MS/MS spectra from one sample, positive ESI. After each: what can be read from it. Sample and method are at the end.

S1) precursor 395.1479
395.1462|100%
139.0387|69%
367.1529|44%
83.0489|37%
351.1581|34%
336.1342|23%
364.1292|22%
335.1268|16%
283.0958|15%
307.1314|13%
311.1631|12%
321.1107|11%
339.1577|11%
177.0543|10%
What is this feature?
Composition C23H23O6+; not identified further. Eluted at 6.1 min.
Fragment ions: 83.0489 = C5H7O+; 139.0387 = C7H7O3+; 177.0543 = C10H9O3+; 283.0958 = C17H15O4+; 307.1314 = C20H19O3+; 311.1631 = C20H23O3+; 321.1107 = C20H17O4+; 335.1268 = C21H19O4+; 336.1342 = C21H20O4+•; 339.1577 = C21H23O4+; 351.1581 = C22H23O4+; 364.1292 = C22H20O5+•; 367.1529 = C22H23O5+; 395.1462 = C23H23O6+ precursor

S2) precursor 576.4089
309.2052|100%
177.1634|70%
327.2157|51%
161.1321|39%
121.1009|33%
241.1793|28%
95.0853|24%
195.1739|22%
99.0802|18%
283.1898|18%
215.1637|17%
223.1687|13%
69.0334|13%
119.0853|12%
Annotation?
Ion C30H58NO9+, likely [M+NH4]+ of C30H54O9; structure open. Eluted at 6.2 min.
Fragment ions: 69.0334 = C4H5O+; 95.0853 = C7H11+; 99.0802 = C6H11O+; 119.0853 = C9H11+; 121.1009 = C9H13+; 161.1321 = C12H17+; 177.1634 = C13H21+; 195.1739 = C13H23O+; 215.1637 = C12H23O3+; 223.1687 = C14H23O2+; 241.1793 = C14H25O3+; 283.1898 = C16H27O4+; 309.2052 = C18H29O4+; 327.2157 = C18H31O5+

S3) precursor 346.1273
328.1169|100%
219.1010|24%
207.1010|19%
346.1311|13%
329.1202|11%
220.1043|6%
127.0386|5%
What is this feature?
Ion C18H20NO6+, likely [M+H]+ of C18H19NO6; structure open. Eluted at 6.1 min.
Fragment ions: 127.0386 = C6H7O3+; 207.1010 = C12H15O3+; 219.1010 = C13H15O3+; 328.1169 = C18H18NO5+; 346.1311 = C18H20NO6+ precursor

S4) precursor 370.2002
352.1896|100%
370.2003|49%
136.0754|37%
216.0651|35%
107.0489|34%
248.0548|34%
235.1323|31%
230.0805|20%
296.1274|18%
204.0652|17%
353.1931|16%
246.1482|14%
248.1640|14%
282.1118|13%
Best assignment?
Composition C22H28NO4+; not identified further. Eluted at 6.1 min.
Fragment ions: 107.0489 = C7H7O+; 136.0754 = C8H10NO+; 204.0652 = C11H10NO3+; 216.0651 = C12H10NO3+; 230.0805 = C13H12NO3+; 235.1323 = C14H19O3+; 246.1482 = C15H20NO2+; 248.1640 = C15H22NO2+; 282.1118 = C17H16NO3+; 296.1274 = C18H18NO3+; 352.1896 = C22H26NO3+; 370.2003 = C22H28NO4+ precursor

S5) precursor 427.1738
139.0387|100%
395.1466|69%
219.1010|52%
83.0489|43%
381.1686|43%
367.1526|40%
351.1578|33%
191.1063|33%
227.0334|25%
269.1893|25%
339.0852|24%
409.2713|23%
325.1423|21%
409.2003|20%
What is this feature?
Composition C24H27O7+; not identified further. Eluted at 6.1 min.
Fragment ions: 83.0489 = C5H7O+; 139.0387 = C7H7O3+; 191.1063 = C12H15O2+; 219.1010 = C13H15O3+; 227.0334 = C13H7O4+; 325.1423 = C20H21O4+; 339.0852 = C19H15O6+; 351.1578 = C22H23O4+; 367.1526 = C22H23O5+; 381.1686 = C23H25O5+; 395.1466 = C23H23O6+

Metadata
Study organism: Alternaria
Mass spectrometer: Q Exactive
Extract: ethyl acetate
Method: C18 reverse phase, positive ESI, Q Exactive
Time: 3 weeks
Material: fungal culture extract
Project: Chemical and Genetic Fungal Diversity
Tags: LCMS, ALTERNARIA
Accession: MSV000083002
